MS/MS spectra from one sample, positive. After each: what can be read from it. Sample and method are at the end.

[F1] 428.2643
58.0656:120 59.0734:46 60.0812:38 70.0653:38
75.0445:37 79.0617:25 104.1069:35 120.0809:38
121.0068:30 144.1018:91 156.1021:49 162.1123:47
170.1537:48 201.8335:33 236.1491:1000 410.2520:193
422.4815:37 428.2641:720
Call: Tentative composition C22H38NO7+. Confidence 0.58. Eluted at 222 s.
Fragment ions: 428.2641 = C22H38NO7+ precursor | 236.1491 = C10H22NO5+ | 170.1537 = C10H20NO+ | 162.1123 = C7H16NO3+ | 156.1021 = C8H14NO2+ | 144.1018 = C7H14NO2+ | 58.0656 = C3H8N+

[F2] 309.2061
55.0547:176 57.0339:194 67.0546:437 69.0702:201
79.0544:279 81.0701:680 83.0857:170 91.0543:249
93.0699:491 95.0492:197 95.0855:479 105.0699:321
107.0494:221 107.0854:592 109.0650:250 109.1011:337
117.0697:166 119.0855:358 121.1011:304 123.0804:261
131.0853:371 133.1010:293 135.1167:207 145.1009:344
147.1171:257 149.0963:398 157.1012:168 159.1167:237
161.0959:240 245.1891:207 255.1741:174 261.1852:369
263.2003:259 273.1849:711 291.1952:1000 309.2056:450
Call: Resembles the [M+H-H2O]+ spectrum of alprostadil (CCCCCC(O)C=CC1C(O)CC(=O)C1CCCCCCC(=O)O, m/z 337.2373); the precursor differs by -C2H4. (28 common, 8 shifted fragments) Ion formula C18H29O4+. The link is tentative. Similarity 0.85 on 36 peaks. Eluted at 236 s.
Fragment ions: 309.2056 = C18H29O4+ precursor | 291.1952 = C18H27O3+ (H2O lost) | 273.1849 = C18H25O2+ (2 H2O lost) | 263.2003 = C17H27O2+ (CH2O2 lost) | 261.1852 = C17H25O2+ (CH4O2 lost) | 255.1741 = C18H23O+ (3 H2O lost) | 245.1891 = C17H25O+ (CH2O2 + H2O lost) | 159.1167 = C12H15+ | 157.1012 = C12H13+ | 145.1009 = C11H13+ | 131.0853 = C10H11+ | 119.0855 = C9H11+ | 117.0697 = C9H9+ | 109.1011 = C8H13+ | 109.0650 = C7H9O+ | 107.0854 = C8H11+ | 107.0494 = C7H7O+ | 105.0699 = C8H9+ | 95.0855 = C7H11+ | 95.0492 = C6H7O+ | 93.0699 = C7H9+ | 91.0543 = C7H7+ | 83.0857 = C6H11+ | 81.0701 = C6H9+ | 79.0544 = C6H7+ | 69.0702 = C5H9+ | 67.0546 = C5H7+ | 57.0339 = C3H5O+ | 55.0547 = C4H7+

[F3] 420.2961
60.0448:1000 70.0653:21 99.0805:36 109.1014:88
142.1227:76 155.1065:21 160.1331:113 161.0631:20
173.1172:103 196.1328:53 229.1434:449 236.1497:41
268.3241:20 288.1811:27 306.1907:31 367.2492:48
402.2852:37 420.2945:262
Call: Level 4: C21H41NO7 | [M+H]+. Eluted at 217 s.
Fragment ions: 420.2945 = C21H42NO7+ precursor | 367.2492 = C21H35O5+ (2 H2O + NH3 lost) | 236.1497 = C10H22NO5+ | 229.1434 = C12H21O4+ | 196.1328 = C11H18NO2+ | 173.1172 = C9H17O3+ | 160.1331 = C8H18NO2+ | 142.1227 = C8H16NO+ | 109.1014 = C8H13+ | 60.0448 = C2H6NO+

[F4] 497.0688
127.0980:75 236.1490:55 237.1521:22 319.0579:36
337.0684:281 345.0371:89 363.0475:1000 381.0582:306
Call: Likely formula C22H18O12 ([M+Na]+, ion C22H18NaO12+). Confidence 0.99. Eluted at 243 s.
Structure candidates for C22H18O12 [M+Na]+, most likely first: 0.10 Cc1cc(O)c(CO)c2c1C(=O)Oc1c(COC(=O)C=CC(=O)O)c(O)c(C(=O)O)c(C)c1O2 | 0.90 not listed
Fragment ions: 381.0582 = C18H14NaO8+ | 363.0475 = C18H12NaO7+ | 345.0371 = C18H10NaO6+ | 337.0684 = C17H14NaO6+

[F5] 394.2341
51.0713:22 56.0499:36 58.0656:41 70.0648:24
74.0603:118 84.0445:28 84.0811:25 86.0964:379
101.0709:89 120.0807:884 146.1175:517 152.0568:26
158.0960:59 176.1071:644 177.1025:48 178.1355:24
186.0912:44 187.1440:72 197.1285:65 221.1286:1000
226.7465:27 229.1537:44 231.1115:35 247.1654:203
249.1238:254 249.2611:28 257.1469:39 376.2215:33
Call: Likely formula C20H31N3O5 ([M+H]+, ion C20H32N3O5+). Confidence 0.98. Eluted at 214 s.
Structure candidates for C20H31N3O5 [M+H]+, most likely first: 0.15 COC(=O)C(CC(C)C)NC(=O)C(Cc1ccccc1)NC(=O)C(N)C(C)O (in silico) | 0.06 CCC(C)C(NC(=O)C(Cc1ccccc1)NC(=O)C(N)C(C)O)C(=O)OC (in silico) | 0.79 not listed
Fragment ions: 249.1238 = C13H17N2O3+ | 247.1654 = C11H23N2O4+ | 229.1537 = C11H21N2O3+ | 221.1286 = C12H17N2O2+ | 197.1285 = C10H17N2O2+ | 187.1440 = C9H19N2O2+ | 186.0912 = C12H12NO+ | 177.1025 = C10H13N2O+ | 176.1071 = C11H14NO+ | 158.0960 = C11H12N+ | 146.1175 = C7H16NO2+ | 120.0807 = C8H10N+ | 101.0709 = C4H9N2O+ | 86.0964 = C5H12N+ | 74.0603 = C3H8NO+ | 58.0656 = C3H8N+

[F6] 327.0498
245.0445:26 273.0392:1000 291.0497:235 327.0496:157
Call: Tentative composition C17H11O7+. Another ion of the same compound would help confirm this. Confidence 0.70. Eluted at 239 s.
Fragment ions: 327.0496 = C17H11O7+ precursor | 273.0392 = C14H9O6+ (C3H2O lost)

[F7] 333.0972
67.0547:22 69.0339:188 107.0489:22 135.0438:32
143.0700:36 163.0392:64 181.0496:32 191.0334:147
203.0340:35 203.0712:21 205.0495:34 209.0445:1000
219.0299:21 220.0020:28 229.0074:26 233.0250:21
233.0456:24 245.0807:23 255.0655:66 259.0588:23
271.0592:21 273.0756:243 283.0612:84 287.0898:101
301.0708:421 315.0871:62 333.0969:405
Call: Likely formula C17H16O7 ([M+H]+, ion C17H17O7+). Confidence 0.75. Eluted at 217 s.
Fragment ions: 333.0969 = C17H17O7+ precursor | 315.0871 = C17H15O6+ (H2O lost) | 301.0708 = C16H13O6+ (CH4O lost) | 273.0756 = C15H13O5+ (C2H4O2 lost) | 255.0655 = C15H11O4+ (C2H6O3 lost) | 209.0445 = C10H9O5+ | 191.0334 = C10H7O4+ | 163.0392 = C9H7O3+ | 69.0339 = C4H5O+

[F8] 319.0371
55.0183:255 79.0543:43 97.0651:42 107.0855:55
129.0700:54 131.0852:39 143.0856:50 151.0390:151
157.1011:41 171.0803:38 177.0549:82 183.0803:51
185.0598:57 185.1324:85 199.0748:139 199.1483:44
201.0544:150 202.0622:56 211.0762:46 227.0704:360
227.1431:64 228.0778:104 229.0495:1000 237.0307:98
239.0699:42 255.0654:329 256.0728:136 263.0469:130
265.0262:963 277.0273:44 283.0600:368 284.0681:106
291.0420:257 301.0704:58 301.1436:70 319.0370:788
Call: The ion is C16H12ClO5+. Confidence 0.93. Eluted at 220 s.
Fragment ions: 319.0370 = C16H12ClO5+ precursor | 291.0420 = C15H12ClO4+ (CO lost) | 284.0681 = C16H12O5+• | 283.0600 = C16H11O5+ (HCl lost) | 265.0262 = C13H10ClO4+ (C3H2O lost) | 263.0469 = C14H12ClO3+ (C2O2 lost) | 256.0728 = C15H12O4+• | 255.0654 = C15H11O4+ (CHClO lost) | 239.0699 = C15H11O3+ (CHClO2 lost) | 237.0307 = C12H10ClO3+ (C4H2O2 lost) | 229.0495 = C13H9O4+ (C3H3ClO lost) | 228.0778 = C14H12O3+• | 227.0704 = C14H11O3+ (C2HClO2 lost) | 211.0762 = C14H11O2+ | 201.0544 = C12H9O3+ | 199.0748 = C13H11O2+ | 185.0598 = C12H9O2+ | 183.0803 = C13H11O+ | 177.0549 = C10H9O3+ | 151.0390 = C8H7O3+ | 129.0700 = C10H9+ | 79.0543 = C6H7+ | 55.0183 = C3H3O+

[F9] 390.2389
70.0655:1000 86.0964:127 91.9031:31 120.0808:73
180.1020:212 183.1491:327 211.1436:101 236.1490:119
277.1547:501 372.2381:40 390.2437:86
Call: Likely formula C21H31N3O4 ([M+H]+, ion C21H32N3O4+). Confidence 0.99. Eluted at 213 s.
Structure candidates for C21H31N3O4 [M+H]+, most likely first: 0.20 COC(=O)C(Cc1ccccc1)NC(=O)C1CCCN1C(=O)C(N)CC(C)C (in silico) | 0.80 not listed
Fragment ions: 277.1547 = C15H21N2O3+ | 211.1436 = C11H19N2O2+ | 183.1491 = C10H19N2O+ | 180.1020 = C10H14NO2+ | 120.0808 = C8H10N+ | 86.0964 = C5H12N+ | 70.0655 = C4H8N+

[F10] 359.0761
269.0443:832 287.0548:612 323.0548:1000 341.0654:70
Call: The ion is C18H15O8+. Confidence 1.00. Eluted at 237 s.
Fragment ions: 341.0654 = C18H13O7+ (H2O lost) | 323.0548 = C18H11O6+ (2 H2O lost) | 287.0548 = C15H11O6+ (C3H4O2 lost) | 269.0443 = C15H9O5+ (C3H6O3 lost)

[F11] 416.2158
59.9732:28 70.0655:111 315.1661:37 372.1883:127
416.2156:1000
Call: Likely formula C20H31N3O5 ([M+Na]+, ion C20H31N3NaO5+). Another ion of the same compound would help confirm this. Confidence 0.93. Eluted at 216 s.
Fragment ions: 416.2156 = C20H31N3NaO5+ precursor | 372.1883 = C18H27N3NaO4+ (C2H4O lost) | 70.0655 = C4H8N+

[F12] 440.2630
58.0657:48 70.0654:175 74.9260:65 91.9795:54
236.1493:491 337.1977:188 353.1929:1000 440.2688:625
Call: No confident match or formula. Eluted at 225 s.

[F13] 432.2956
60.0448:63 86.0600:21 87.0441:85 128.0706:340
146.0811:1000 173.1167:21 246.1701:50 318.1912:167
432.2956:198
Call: Tentative composition C22H42NO7+. Confidence 0.76. Eluted at 240 s.
Fragment ions: 432.2956 = C22H42NO7+ precursor | 318.1912 = C15H28NO6+ | 246.1701 = C12H24NO4+ | 146.0811 = C6H12NO3+ | 128.0706 = C6H10NO2+ | 87.0441 = C4H7O2+ | 60.0448 = C2H6NO+

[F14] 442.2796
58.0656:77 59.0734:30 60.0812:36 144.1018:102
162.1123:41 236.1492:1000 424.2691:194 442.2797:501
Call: Tentative composition C23H40NO7+. Confidence 0.55. Eluted at 240 s.
Fragment ions: 442.2797 = C23H40NO7+ precursor | 424.2691 = C23H38NO6+ (H2O lost) | 236.1492 = C10H22NO5+ | 162.1123 = C7H16NO3+ | 144.1018 = C7H14NO2+ | 58.0656 = C3H8N+

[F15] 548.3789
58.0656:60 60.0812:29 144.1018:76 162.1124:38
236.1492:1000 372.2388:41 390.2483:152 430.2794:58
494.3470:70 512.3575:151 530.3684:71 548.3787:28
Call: Likely formula C28H53NO9 ([M+H]+, ion C28H54NO9+). Confidence 0.96. Eluted at 233 s.
Fragment ions: 548.3787 = C28H54NO9+ precursor | 530.3684 = C28H52NO8+ (H2O lost) | 512.3575 = C28H50NO7+ (2 H2O lost) | 494.3470 = C28H48NO6+ (3 H2O lost) | 430.2794 = C22H40NO7+ | 390.2483 = C19H36NO7+ | 372.2388 = C19H34NO6+ | 236.1492 = C10H22NO5+ | 144.1018 = C7H14NO2+ | 58.0656 = C3H8N+

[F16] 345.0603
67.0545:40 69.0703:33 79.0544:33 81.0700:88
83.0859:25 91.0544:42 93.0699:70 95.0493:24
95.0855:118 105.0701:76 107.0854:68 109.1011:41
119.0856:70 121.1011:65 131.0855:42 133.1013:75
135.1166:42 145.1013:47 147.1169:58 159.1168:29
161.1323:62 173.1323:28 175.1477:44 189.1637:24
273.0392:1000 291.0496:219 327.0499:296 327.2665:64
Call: The ion is C17H13O8+. Confidence 0.99. Eluted at 242 s.
Fragment ions: 327.0499 = C17H11O7+ (H2O lost) | 291.0496 = C14H11O7+ (C3H2O lost) | 273.0392 = C14H9O6+ (C3H4O2 lost) | 91.0544 = C7H7+ | 67.0545 = C5H7+

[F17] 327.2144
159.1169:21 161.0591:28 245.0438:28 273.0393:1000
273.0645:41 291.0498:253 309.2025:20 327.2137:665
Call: Unassigned. Eluted at 244 s.

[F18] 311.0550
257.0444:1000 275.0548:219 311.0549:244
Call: Tentative composition C17H11O6+. Confidence 0.51. Eluted at 232 s.
Fragment ions: 311.0549 = C17H11O6+ precursor | 257.0444 = C14H9O5+ (C3H2O lost)

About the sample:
Source given for the study: environmental samples
Instrument: Q Exactive
Preparation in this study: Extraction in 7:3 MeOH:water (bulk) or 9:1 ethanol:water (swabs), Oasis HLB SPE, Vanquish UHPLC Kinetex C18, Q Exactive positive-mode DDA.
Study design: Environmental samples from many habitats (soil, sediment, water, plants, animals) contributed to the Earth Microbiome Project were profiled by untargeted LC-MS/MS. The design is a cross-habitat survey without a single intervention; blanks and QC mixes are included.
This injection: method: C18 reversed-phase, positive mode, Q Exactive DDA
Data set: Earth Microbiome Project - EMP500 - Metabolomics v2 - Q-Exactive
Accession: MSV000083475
